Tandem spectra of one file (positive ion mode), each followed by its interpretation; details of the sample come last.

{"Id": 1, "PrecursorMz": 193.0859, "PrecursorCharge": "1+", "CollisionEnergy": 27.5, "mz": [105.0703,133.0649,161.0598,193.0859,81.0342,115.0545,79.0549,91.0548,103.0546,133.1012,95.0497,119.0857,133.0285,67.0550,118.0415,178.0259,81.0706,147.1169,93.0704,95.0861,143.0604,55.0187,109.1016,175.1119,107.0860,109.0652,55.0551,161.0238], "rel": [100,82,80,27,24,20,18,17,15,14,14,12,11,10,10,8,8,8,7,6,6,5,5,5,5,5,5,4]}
Composition C11H13O3+; not identified further.
Annotated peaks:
- 55.0187: C3H3O+
- 55.0551: C4H7+
- 67.0550: C5H7+
- 79.0549: C6H7+
- 81.0342: C5H5O+
- 81.0706: C6H9+
- 91.0548: C7H7+
- 93.0704: C7H9+
- 95.0497: C6H7O+ loss of C5H6O2
- 95.0861: C7H11+ loss of C4H2O3
- 103.0546: C8H7+ loss of C3H6O3
- 105.0703: C8H9+ loss of C3H4O3
- 107.0860: C8H11+ loss of C3H2O3
- 109.0652: C7H9O+ loss of C4H4O2
- 109.1016: C8H13+ loss of C3O3
- 115.0545: C9H7+ loss of C2H6O3
- 118.0415: C8H6O+•
- 119.0857: C9H11+ loss of C2H2O3
- 133.0285: C8H5O2+ loss of C3H8O
- 133.0649: C9H9O+ loss of C2H4O2
- 161.0598: C10H9O2+ loss of CH4O
- 193.0859: C11H13O3+ (precursor)

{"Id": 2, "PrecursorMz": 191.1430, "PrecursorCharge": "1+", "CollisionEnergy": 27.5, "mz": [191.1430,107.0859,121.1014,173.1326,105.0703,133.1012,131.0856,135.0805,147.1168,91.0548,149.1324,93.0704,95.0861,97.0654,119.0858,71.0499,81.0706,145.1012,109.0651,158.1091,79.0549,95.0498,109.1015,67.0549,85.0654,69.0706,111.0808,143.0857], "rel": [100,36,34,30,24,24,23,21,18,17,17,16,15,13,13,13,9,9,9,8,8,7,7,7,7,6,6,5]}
Composition C13H19O+; not identified further.
Annotated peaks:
- 67.0549: C5H7+
- 69.0706: C5H9+
- 71.0499: C4H7O+
- 79.0549: C6H7+
- 81.0706: C6H9+
- 85.0654: C5H9O+
- 91.0548: C7H7+
- 93.0704: C7H9+ loss of C6H10O
- 95.0498: C6H7O+ loss of C7H12
- 95.0861: C7H11+ loss of C6H8O
- 97.0654: C6H9O+ loss of C7H10
- 105.0703: C8H9+ loss of C5H10O
- 107.0859: C8H11+ loss of C5H8O
- 109.0651: C7H9O+ loss of C6H10
- 109.1015: C8H13+ loss of C5H6O
- 111.0808: C7H11O+ loss of C6H8
- 119.0858: C9H11+ loss of C4H8O
- 121.1014: C9H13+ loss of C4H6O
- 131.0856: C10H11+ loss of C3H8O
- 133.1012: C10H13+ loss of C3H6O
- 135.0805: C9H11O+ loss of C4H8
- 143.0857: C11H11+ loss of C2H8O
- 145.1012: C11H13+ loss of C2H6O
- 147.1168: C11H15+ loss of C2H4O
- 149.1324: C11H17+ loss of C2H2O
- 158.1091: C12H14+•
- 173.1326: C13H17+ loss of H2O
- 191.1430: C13H19O+ (precursor)

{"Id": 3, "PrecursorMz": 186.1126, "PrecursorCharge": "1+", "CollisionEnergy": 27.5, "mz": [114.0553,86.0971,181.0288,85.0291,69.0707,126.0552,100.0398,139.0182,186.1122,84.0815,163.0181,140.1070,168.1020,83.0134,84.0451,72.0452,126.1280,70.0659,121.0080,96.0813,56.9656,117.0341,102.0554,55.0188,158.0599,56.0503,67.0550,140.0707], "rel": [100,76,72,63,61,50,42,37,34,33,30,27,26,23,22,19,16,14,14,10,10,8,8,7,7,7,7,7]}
Composition C9H16NO3+; not identified further.
Annotated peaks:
- 55.0188: C3H3O+
- 56.0503: C3H6N+
- 67.0550: C5H7+
- 69.0707: C5H9+
- 70.0659: C4H8N+
- 72.0452: C3H6NO+
- 83.0134: C4H3O2+
- 84.0451: C4H6NO+
- 84.0815: C5H10N+
- 85.0291: C4H5O2+
- 86.0971: C5H12N+
- 96.0813: C6H10N+ loss of C3H6O3
- 100.0398: C4H6NO2+ loss of C5H10O
- 102.0554: C4H8NO2+ loss of C5H8O
- 114.0553: C5H8NO2+ loss of C4H8O
- 126.0552: C6H8NO2+ loss of C3H8O
- 140.0707: C7H10NO2+ loss of C2H6O
- 140.1070: C8H14NO+ loss of CH2O2
- 168.1020: C9H14NO2+ loss of H2O
- 186.1122: C9H16NO3+ (precursor)

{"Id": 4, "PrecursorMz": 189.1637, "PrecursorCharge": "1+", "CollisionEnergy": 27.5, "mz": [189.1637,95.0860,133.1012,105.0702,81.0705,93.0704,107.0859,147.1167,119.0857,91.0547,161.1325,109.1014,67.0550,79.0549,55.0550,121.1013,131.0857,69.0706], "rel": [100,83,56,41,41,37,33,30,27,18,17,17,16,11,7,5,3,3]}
Composition C14H21+; not identified further.
Annotated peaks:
- 55.0550: C4H7+
- 67.0550: C5H7+
- 79.0549: C6H7+
- 81.0705: C6H9+
- 91.0547: C7H7+ loss of C7H14
- 93.0704: C7H9+ loss of C7H12
- 95.0860: C7H11+ loss of C7H10
- 105.0702: C8H9+ loss of C6H12
- 107.0859: C8H11+ loss of C6H10
- 109.1014: C8H13+ loss of C6H8
- 119.0857: C9H11+ loss of C5H10
- 121.1013: C9H13+ loss of C5H8
- 131.0857: C10H11+ loss of C4H10
- 133.1012: C10H13+ loss of C4H8
- 147.1167: C11H15+ loss of C3H6
- 161.1325: C12H17+ loss of C2H4
- 189.1637: C14H21+ (precursor)

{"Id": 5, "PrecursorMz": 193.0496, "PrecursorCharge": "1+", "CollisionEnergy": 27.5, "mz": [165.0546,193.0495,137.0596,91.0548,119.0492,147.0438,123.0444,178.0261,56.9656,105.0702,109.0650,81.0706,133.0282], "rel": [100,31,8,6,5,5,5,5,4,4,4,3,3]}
Composition C10H9O4+; not identified further.
Annotated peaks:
- 91.0548: C7H7+
- 119.0492: C8H7O+ loss of C2H2O3
- 123.0444: C7H7O2+ loss of C3H2O2
- 137.0596: C8H9O2+ loss of C2O2
- 147.0438: C9H7O2+ loss of CH2O2
- 165.0546: C9H9O3+ loss of CO
- 193.0495: C10H9O4+ (precursor)

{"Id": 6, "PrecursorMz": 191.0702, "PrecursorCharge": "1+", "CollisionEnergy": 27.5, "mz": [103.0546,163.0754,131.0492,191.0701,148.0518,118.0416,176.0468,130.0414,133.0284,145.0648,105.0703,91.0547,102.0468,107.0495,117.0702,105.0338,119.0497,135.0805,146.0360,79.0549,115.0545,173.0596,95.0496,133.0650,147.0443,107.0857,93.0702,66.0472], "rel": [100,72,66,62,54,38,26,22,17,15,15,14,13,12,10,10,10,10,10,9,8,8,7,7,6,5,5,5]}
Composition C11H11O3+; not identified further.
Annotated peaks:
- 79.0549: C6H7+
- 91.0547: C7H7+
- 93.0702: C7H9+ loss of C4H2O3
- 95.0496: C6H7O+ loss of C5H4O2
- 102.0468: C8H6+•
- 103.0546: C8H7+ loss of C3H4O3
- 105.0338: C7H5O+ loss of C4H6O2
- 105.0703: C8H9+ loss of C3H2O3
- 107.0495: C7H7O+ loss of C4H4O2
- 107.0857: C8H11+ loss of C3O3
- 115.0545: C9H7+ loss of C2H4O3
- 117.0702: C9H9+ loss of C2H2O3
- 118.0416: C8H6O+•
- 119.0497: C8H7O+ loss of C3H4O2
- 130.0414: C9H6O+•
- 131.0492: C9H7O+ loss of C2H4O2
- 133.0284: C8H5O2+ loss of C3H6O
- 133.0650: C9H9O+ loss of C2H2O2
- 135.0805: C9H11O+ loss of C2O2
- 145.0648: C10H9O+ loss of CH2O2
- 147.0443: C9H7O2+ loss of C2H4O
- 148.0518: C9H8O2+•
- 163.0754: C10H11O2+ loss of CO
- 173.0596: C11H9O2+ loss of H2O
- 176.0468: C10H8O3+•
- 191.0701: C11H11O3+ (precursor)

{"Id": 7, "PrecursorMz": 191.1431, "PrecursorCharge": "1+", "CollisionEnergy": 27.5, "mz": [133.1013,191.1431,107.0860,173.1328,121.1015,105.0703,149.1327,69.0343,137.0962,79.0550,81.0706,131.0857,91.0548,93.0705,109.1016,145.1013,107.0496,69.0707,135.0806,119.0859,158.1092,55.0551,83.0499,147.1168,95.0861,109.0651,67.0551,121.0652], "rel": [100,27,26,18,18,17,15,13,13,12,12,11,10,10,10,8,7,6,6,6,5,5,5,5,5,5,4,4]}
Composition C13H19O+; not identified further.
Annotated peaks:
- 55.0551: C4H7+
- 67.0551: C5H7+
- 69.0343: C4H5O+
- 69.0707: C5H9+
- 79.0550: C6H7+
- 81.0706: C6H9+
- 83.0499: C5H7O+
- 91.0548: C7H7+
- 93.0705: C7H9+ loss of C6H10O
- 95.0861: C7H11+ loss of C6H8O
- 105.0703: C8H9+ loss of C5H10O
- 107.0496: C7H7O+ loss of C6H12
- 107.0860: C8H11+ loss of C5H8O
- 109.0651: C7H9O+ loss of C6H10
- 109.1016: C8H13+ loss of C5H6O
- 119.0859: C9H11+ loss of C4H8O
- 121.0652: C8H9O+ loss of C5H10
- 121.1015: C9H13+ loss of C4H6O
- 131.0857: C10H11+ loss of C3H8O
- 133.1013: C10H13+ loss of C3H6O
- 135.0806: C9H11O+ loss of C4H8
- 137.0962: C9H13O+ loss of C4H6
- 145.1013: C11H13+ loss of C2H6O
- 147.1168: C11H15+ loss of C2H4O
- 149.1327: C11H17+ loss of C2H2O
- 173.1328: C13H17+ loss of H2O
- 191.1431: C13H19O+ (precursor)

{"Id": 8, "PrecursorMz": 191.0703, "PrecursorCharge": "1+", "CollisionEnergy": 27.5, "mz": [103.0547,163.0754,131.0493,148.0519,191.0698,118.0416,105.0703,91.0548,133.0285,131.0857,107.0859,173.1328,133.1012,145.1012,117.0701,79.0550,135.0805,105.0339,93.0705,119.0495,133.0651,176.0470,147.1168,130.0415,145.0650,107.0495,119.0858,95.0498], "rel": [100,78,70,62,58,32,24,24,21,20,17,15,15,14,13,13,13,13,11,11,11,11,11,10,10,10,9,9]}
Composition C11H11O3+; not identified further.
Annotated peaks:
- 79.0550: C6H7+
- 91.0548: C7H7+
- 93.0705: C7H9+ loss of C4H2O3
- 95.0498: C6H7O+ loss of C5H4O2
- 103.0547: C8H7+ loss of C3H4O3
- 105.0339: C7H5O+ loss of C4H6O2
- 105.0703: C8H9+ loss of C3H2O3
- 107.0495: C7H7O+ loss of C4H4O2
- 107.0859: C8H11+ loss of C3O3
- 117.0701: C9H9+ loss of C2H2O3
- 118.0416: C8H6O+•
- 119.0495: C8H7O+ loss of C3H4O2
- 119.0858: C9H11+ loss of C2O3
- 130.0415: C9H6O+•
- 131.0493: C9H7O+ loss of C2H4O2
- 133.0285: C8H5O2+ loss of C3H6O
- 133.0651: C9H9O+ loss of C2H2O2
- 135.0805: C9H11O+ loss of C2O2
- 145.0650: C10H9O+ loss of CH2O2
- 148.0519: C9H8O2+•
- 163.0754: C10H11O2+ loss of CO
- 176.0470: C10H8O3+•
- 191.0698: C11H11O3+ (precursor)

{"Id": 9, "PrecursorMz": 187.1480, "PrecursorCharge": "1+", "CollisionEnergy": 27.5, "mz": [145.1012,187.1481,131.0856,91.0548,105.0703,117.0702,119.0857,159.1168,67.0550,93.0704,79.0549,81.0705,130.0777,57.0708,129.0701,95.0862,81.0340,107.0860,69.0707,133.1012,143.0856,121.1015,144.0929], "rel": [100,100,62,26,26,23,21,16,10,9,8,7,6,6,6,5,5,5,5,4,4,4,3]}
Composition C14H19+; not identified further.
Annotated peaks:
- 57.0708: C4H9+
- 67.0550: C5H7+
- 69.0707: C5H9+
- 79.0549: C6H7+
- 81.0705: C6H9+
- 91.0548: C7H7+ loss of C7H12
- 93.0704: C7H9+ loss of C7H10
- 95.0862: C7H11+ loss of C7H8
- 105.0703: C8H9+ loss of C6H10
- 107.0860: C8H11+ loss of C6H8
- 117.0702: C9H9+ loss of C5H10
- 119.0857: C9H11+ loss of C5H8
- 129.0701: C10H9+ loss of C4H10
- 131.0856: C10H11+ loss of C4H8
- 133.1012: C10H13+ loss of C4H6
- 145.1012: C11H13+ loss of C3H6
- 159.1168: C12H15+ loss of C2H4
- 187.1481: C14H19+ (precursor)

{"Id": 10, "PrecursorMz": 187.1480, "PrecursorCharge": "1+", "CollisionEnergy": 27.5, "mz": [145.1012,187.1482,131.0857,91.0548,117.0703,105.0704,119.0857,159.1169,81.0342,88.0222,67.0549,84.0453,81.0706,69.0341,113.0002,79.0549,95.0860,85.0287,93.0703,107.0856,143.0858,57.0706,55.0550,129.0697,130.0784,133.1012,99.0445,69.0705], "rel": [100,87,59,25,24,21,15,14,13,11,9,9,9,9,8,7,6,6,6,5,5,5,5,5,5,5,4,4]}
Composition C14H19+; not identified further.
Annotated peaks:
- 55.0550: C4H7+
- 57.0706: C4H9+
- 67.0549: C5H7+
- 79.0549: C6H7+
- 81.0706: C6H9+
- 91.0548: C7H7+ loss of C7H12
- 93.0703: C7H9+ loss of C7H10
- 95.0860: C7H11+ loss of C7H8
- 105.0704: C8H9+ loss of C6H10
- 107.0856: C8H11+ loss of C6H8
- 117.0703: C9H9+ loss of C5H10
- 119.0857: C9H11+ loss of C5H8
- 129.0697: C10H9+ loss of C4H10
- 131.0857: C10H11+ loss of C4H8
- 133.1012: C10H13+ loss of C4H6
- 143.0858: C11H11+ loss of C3H8
- 145.1012: C11H13+ loss of C3H6
- 159.1169: C12H15+ loss of C2H4
- 187.1482: C14H19+ (precursor)

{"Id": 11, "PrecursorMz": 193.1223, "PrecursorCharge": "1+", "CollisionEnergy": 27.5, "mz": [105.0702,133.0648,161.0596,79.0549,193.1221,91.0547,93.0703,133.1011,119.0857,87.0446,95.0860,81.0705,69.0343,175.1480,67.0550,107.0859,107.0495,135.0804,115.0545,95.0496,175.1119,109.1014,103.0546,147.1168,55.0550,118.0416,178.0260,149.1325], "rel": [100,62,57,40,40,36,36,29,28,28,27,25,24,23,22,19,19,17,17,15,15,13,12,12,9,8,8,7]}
Composition C12H17O2+; not identified further.
Annotated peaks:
- 55.0550: C4H7+
- 67.0550: C5H7+
- 69.0343: C4H5O+
- 79.0549: C6H7+
- 81.0705: C6H9+
- 87.0446: C4H7O2+
- 91.0547: C7H7+
- 93.0703: C7H9+
- 95.0496: C6H7O+ loss of C6H10O
- 95.0860: C7H11+ loss of C5H6O2
- 103.0546: C8H7+ loss of C4H10O2
- 105.0702: C8H9+ loss of C4H8O2
- 107.0495: C7H7O+ loss of C5H10O
- 107.0859: C8H11+ loss of C4H6O2
- 109.1014: C8H13+ loss of C4H4O2
- 115.0545: C9H7+ loss of C3H10O2
- 119.0857: C9H11+ loss of C3H6O2
- 133.0648: C9H9O+ loss of C3H8O
- 133.1011: C10H13+ loss of C2H4O2
- 135.0804: C9H11O+ loss of C3H6O
- 147.1168: C11H15+ loss of CH2O2
- 149.1325: C11H17+ loss of CO2
- 175.1119: C12H15O+ loss of H2O
- 193.1221: C12H17O2+ (precursor)

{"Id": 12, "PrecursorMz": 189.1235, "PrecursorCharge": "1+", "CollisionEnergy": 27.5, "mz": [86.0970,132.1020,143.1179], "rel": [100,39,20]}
C8H17N2O3+; most likely C8H16N2O3 as [M+H]+. No structure assigned.
Annotated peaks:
- 86.0970: C5H12N+
- 132.1020: C6H14NO2+ loss of C2H3NO
- 143.1179: C7H15N2O+ loss of CH2O2
Chance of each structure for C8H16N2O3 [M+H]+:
- Gly-Ile, CCC(C)C(NC(=O)CN)C(=O)O: 0.16
- Gly-Leu, CC(C)CC(NC(=O)CN)C(=O)O: 0.12
- none of these: 0.72

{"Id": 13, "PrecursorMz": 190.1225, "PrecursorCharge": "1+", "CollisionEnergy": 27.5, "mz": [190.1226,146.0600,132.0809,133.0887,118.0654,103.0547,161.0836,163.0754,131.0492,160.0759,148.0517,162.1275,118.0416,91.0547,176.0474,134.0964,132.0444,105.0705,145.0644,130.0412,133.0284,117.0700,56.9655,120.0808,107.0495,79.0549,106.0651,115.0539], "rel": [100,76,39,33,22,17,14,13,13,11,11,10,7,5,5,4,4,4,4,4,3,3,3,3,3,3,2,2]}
Composition C12H16NO+; not identified further.
Annotated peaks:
- 91.0547: C7H7+ loss of C5H9NO
- 103.0547: C8H7+ loss of C4H9NO
- 105.0705: C8H9+ loss of C4H7NO
- 117.0700: C9H9+ loss of C3H7NO
- 118.0654: C8H8N+ loss of C4H8O
- 131.0492: C9H7O+ loss of C3H9N
- 132.0444: C8H6NO+ loss of C4H10
- 132.0809: C9H10N+ loss of C3H6O
- 134.0964: C9H12N+ loss of C3H4O
- 145.0644: C10H9O+ loss of C2H7N
- 146.0600: C9H8NO+ loss of C3H8
- 160.0759: C10H10NO+ loss of C2H6
- 161.0836: C10H11NO+•
- 162.1275: C11H16N+ loss of CO
- 190.1226: C12H16NO+ (precursor)

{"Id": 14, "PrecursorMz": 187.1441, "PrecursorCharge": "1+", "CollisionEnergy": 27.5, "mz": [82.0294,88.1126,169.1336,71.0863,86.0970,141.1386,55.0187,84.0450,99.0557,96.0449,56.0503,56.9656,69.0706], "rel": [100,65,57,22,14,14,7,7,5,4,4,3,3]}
Composition C9H19N2O2+; not identified further.
Annotated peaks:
- 55.0187: C3H3O+
- 56.0503: C3H6N+
- 71.0863: C5H11+
- 82.0294: C4H4NO+
- 84.0450: C4H6NO+
- 86.0970: C5H12N+
- 88.1126: C5H14N+ loss of C4H5NO2
- 96.0449: C5H6NO+ loss of C4H13NO
- 99.0557: C4H7N2O+ loss of C5H12O
- 141.1386: C8H17N2+ loss of CH2O2
- 169.1336: C9H17N2O+ loss of H2O

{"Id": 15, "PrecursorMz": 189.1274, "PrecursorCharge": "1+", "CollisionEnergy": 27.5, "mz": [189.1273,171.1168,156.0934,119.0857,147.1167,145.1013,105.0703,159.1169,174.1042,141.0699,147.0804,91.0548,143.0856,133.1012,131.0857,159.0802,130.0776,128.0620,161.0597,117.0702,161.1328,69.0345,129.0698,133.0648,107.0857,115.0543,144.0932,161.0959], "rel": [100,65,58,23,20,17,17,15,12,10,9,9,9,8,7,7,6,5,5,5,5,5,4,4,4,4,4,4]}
Composition C13H17O+; not identified further.
Annotated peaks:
- 69.0345: C4H5O+
- 91.0548: C7H7+ loss of C6H10O
- 105.0703: C8H9+ loss of C5H8O
- 107.0857: C8H11+ loss of C5H6O
- 115.0543: C9H7+ loss of C4H10O
- 117.0702: C9H9+ loss of C4H8O
- 119.0857: C9H11+ loss of C4H6O
- 129.0698: C10H9+ loss of C3H8O
- 131.0857: C10H11+ loss of C3H6O
- 133.0648: C9H9O+ loss of C4H8
- 133.1012: C10H13+ loss of C3H4O
- 141.0699: C11H9+ loss of C2H8O
- 143.0856: C11H11+ loss of C2H6O
- 145.1013: C11H13+ loss of C2H4O
- 147.0804: C10H11O+ loss of C3H6
- 147.1167: C11H15+ loss of C2H2O
- 156.0934: C12H12+•
- 159.0802: C11H11O+ loss of C2H6
- 159.1169: C12H15+ loss of CH2O
- 161.0959: C11H13O+ loss of C2H4
- 161.1328: C12H17+ loss of CO
- 171.1168: C13H15+ loss of H2O
- 174.1042: C12H14O+•
- 189.1273: C13H17O+ (precursor)

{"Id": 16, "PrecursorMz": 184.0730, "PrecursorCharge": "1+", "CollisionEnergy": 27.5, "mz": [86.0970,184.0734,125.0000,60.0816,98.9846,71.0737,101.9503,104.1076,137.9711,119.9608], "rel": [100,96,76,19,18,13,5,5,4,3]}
C5H15NO4P, seen as [M]+. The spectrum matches Phosphocholine, C[N+](C)(C)CCOP(=O)(O)O (MSI level 2). (Organic nitrogen compounds > Organonitrogen compounds).
Annotated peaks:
- 60.0816: C3H10N+ protonated trimethylamine
- 86.0970: C5H12N+ loss of H3PO4
- 98.9846: H4O4P+ loss of C5H11N
- 104.1076: C5H14NO+ choline
- 125.0000: C2H6O4P+ loss of C3H9N
- 184.0734: C5H15NO4P+ (precursor)

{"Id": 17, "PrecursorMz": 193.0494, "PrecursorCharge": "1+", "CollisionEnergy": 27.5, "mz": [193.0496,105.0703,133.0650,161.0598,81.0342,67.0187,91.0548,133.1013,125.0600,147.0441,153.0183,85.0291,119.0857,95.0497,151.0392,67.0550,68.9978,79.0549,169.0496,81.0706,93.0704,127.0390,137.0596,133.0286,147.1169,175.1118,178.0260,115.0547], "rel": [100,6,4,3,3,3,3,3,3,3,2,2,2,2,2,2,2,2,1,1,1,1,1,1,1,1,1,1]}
C10H9O4+; most likely C10H8O4 as [M+H]+. No structure assigned.
Annotated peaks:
- 67.0187: C4H3O+
- 68.9978: C3HO2+
- 79.0549: C6H7+
- 81.0342: C5H5O+
- 85.0291: C4H5O2+
- 91.0548: C7H7+
- 93.0704: C7H9+ loss of C3O4
- 95.0497: C6H7O+ loss of C4H2O3
- 105.0703: C8H9+ loss of C2O4
- 115.0547: C9H7+ loss of CH2O4
- 127.0390: C6H7O3+ loss of C4H2O
- 133.0286: C8H5O2+ loss of C2H4O2
- 137.0596: C8H9O2+ loss of C2O2
- 147.0441: C9H7O2+ loss of CH2O2
- 151.0392: C8H7O3+ loss of C2H2O
- 153.0183: C7H5O4+ loss of C3H4
- 178.0260: C9H6O4+•
- 193.0496: C10H9O4+ (precursor)
Chance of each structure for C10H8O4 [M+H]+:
- Noreugenin, Cc1cc(=O)c2c(O)cc(O)cc2o1: 0.35
- none of these: 0.65

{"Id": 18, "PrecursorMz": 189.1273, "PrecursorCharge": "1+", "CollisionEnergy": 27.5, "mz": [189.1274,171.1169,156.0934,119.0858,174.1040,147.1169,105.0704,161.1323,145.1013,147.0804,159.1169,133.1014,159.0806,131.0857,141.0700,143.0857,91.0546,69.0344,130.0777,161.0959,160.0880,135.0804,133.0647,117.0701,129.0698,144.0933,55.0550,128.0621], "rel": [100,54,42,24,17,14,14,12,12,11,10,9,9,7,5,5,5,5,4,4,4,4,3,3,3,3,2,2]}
Composition C13H17O+; not identified further.
Annotated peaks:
- 55.0550: C4H7+
- 69.0344: C4H5O+
- 91.0546: C7H7+ loss of C6H10O
- 105.0704: C8H9+ loss of C5H8O
- 117.0701: C9H9+ loss of C4H8O
- 119.0858: C9H11+ loss of C4H6O
- 129.0698: C10H9+ loss of C3H8O
- 131.0857: C10H11+ loss of C3H6O
- 133.0647: C9H9O+ loss of C4H8
- 133.1014: C10H13+ loss of C3H4O
- 135.0804: C9H11O+ loss of C4H6
- 141.0700: C11H9+ loss of C2H8O
- 143.0857: C11H11+ loss of C2H6O
- 145.1013: C11H13+ loss of C2H4O
- 147.0804: C10H11O+ loss of C3H6
- 147.1169: C11H15+ loss of C2H2O
- 156.0934: C12H12+•
- 159.0806: C11H11O+ loss of C2H6
- 159.1169: C12H15+ loss of CH2O
- 161.0959: C11H13O+ loss of C2H4
- 161.1323: C12H17+ loss of CO
- 171.1169: C13H15+ loss of H2O
- 174.1040: C12H14O+•
- 189.1274: C13H17O+ (precursor)

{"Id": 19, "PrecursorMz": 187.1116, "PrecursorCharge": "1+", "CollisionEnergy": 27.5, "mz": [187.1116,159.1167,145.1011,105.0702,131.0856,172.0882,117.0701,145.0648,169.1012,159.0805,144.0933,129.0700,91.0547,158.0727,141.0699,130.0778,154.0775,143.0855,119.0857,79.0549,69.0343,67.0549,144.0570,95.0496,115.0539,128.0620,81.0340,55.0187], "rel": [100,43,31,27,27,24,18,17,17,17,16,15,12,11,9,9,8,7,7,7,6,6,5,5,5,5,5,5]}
Composition C13H15O+; not identified further.
Annotated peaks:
- 55.0187: C3H3O+
- 67.0549: C5H7+
- 69.0343: C4H5O+
- 79.0549: C6H7+
- 81.0340: C5H5O+
- 91.0547: C7H7+ loss of C6H8O
- 95.0496: C6H7O+ loss of C7H8
- 105.0702: C8H9+ loss of C5H6O
- 115.0539: C9H7+ loss of C4H8O
- 117.0701: C9H9+ loss of C4H6O
- 119.0857: C9H11+ loss of C4H4O
- 128.0620: C10H8+•
- 129.0700: C10H9+ loss of C3H6O
- 130.0778: C10H10+•
- 131.0856: C10H11+ loss of C3H4O
- 141.0699: C11H9+ loss of C2H6O
- 143.0855: C11H11+ loss of C2H4O
- 144.0570: C10H8O+•
- 144.0933: C11H12+•
- 145.0648: C10H9O+ loss of C3H6
- 145.1011: C11H13+ loss of C2H2O
- 154.0775: C12H10+•
- 158.0727: C11H10O+•
- 159.0805: C11H11O+ loss of C2H4
- 159.1167: C12H15+ loss of CO
- 169.1012: C13H13+ loss of H2O
- 172.0882: C12H12O+•
- 187.1116: C13H15O+ (precursor)

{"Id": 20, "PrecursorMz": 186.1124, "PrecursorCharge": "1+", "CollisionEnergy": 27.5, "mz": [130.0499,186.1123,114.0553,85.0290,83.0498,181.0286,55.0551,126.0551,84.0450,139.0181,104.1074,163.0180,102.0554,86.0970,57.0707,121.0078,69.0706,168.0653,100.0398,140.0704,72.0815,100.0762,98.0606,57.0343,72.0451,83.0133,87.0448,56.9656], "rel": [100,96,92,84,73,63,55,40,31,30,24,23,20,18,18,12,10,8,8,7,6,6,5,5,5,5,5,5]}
Composition C9H16NO3+; not identified further.
Annotated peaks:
- 55.0551: C4H7+
- 57.0343: C3H5O+
- 57.0707: C4H9+
- 69.0706: C5H9+
- 72.0451: C3H6NO+
- 72.0815: C4H10N+
- 83.0133: C4H3O2+
- 83.0498: C5H7O+
- 84.0450: C4H6NO+
- 85.0290: C4H5O2+
- 86.0970: C5H12N+
- 87.0448: C4H7O2+ loss of C5H9NO
- 98.0606: C5H8NO+ loss of C4H8O2
- 100.0398: C4H6NO2+ loss of C5H10O
- 100.0762: C5H10NO+ loss of C4H6O2
- 102.0554: C4H8NO2+ loss of C5H8O
- 104.1074: C5H14NO+ loss of C4H2O2
- 114.0553: C5H8NO2+ loss of C4H8O
- 126.0551: C6H8NO2+ loss of C3H8O
- 130.0499: C5H8NO3+ loss of C4H8
- 140.0704: C7H10NO2+ loss of C2H6O
- 186.1123: C9H16NO3+ (precursor)

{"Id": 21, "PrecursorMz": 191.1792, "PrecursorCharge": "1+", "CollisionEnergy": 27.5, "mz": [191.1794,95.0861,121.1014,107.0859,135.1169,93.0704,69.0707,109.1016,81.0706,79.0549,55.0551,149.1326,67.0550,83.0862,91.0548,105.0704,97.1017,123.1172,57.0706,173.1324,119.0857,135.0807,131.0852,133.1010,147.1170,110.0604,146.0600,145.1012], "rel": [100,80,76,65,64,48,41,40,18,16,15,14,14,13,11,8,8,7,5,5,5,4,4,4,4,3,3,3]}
Composition C14H23+; not identified further.
Annotated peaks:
- 55.0551: C4H7+
- 57.0706: C4H9+
- 67.0550: C5H7+
- 69.0707: C5H9+
- 79.0549: C6H7+
- 81.0706: C6H9+
- 83.0862: C6H11+
- 91.0548: C7H7+
- 93.0704: C7H9+ loss of C7H14
- 95.0861: C7H11+ loss of C7H12
- 97.1017: C7H13+ loss of C7H10
- 105.0704: C8H9+ loss of C6H14
- 107.0859: C8H11+ loss of C6H12
- 109.1016: C8H13+ loss of C6H10
- 119.0857: C9H11+ loss of C5H12
- 121.1014: C9H13+ loss of C5H10
- 123.1172: C9H15+ loss of C5H8
- 133.1010: C10H13+ loss of C4H10
- 135.1169: C10H15+ loss of C4H8
- 147.1170: C11H15+ loss of C3H8
- 149.1326: C11H17+ loss of C3H6
- 191.1794: C14H23+ (precursor)

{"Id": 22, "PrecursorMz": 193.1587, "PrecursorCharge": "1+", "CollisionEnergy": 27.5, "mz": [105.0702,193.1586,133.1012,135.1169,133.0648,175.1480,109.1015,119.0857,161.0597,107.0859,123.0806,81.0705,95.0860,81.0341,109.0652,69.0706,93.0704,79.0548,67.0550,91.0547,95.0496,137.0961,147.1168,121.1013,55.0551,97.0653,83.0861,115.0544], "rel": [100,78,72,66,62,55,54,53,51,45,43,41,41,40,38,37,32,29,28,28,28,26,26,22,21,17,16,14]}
Composition C13H21O+; not identified further.
Annotated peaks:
- 55.0551: C4H7+
- 67.0550: C5H7+
- 69.0706: C5H9+
- 79.0548: C6H7+
- 81.0341: C5H5O+
- 81.0705: C6H9+
- 83.0861: C6H11+
- 91.0547: C7H7+
- 93.0704: C7H9+
- 95.0496: C6H7O+ loss of C7H14
- 95.0860: C7H11+ loss of C6H10O
- 97.0653: C6H9O+ loss of C7H12
- 105.0702: C8H9+ loss of C5H12O
- 107.0859: C8H11+ loss of C5H10O
- 109.0652: C7H9O+ loss of C6H12
- 109.1015: C8H13+ loss of C5H8O
- 119.0857: C9H11+ loss of C4H10O
- 121.1013: C9H13+ loss of C4H8O
- 123.0806: C8H11O+ loss of C5H10
- 133.1012: C10H13+ loss of C3H8O
- 135.1169: C10H15+ loss of C3H6O
- 137.0961: C9H13O+ loss of C4H8
- 147.1168: C11H15+ loss of C2H6O
- 175.1480: C13H19+ loss of H2O
- 193.1586: C13H21O+ (precursor)

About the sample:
Organism listed for the study: Hemerocallis fulva
Instrument: Q Exactive
Project: Reference metabolome of Hemerocallis fulva, several tissues, redundant spectra removed
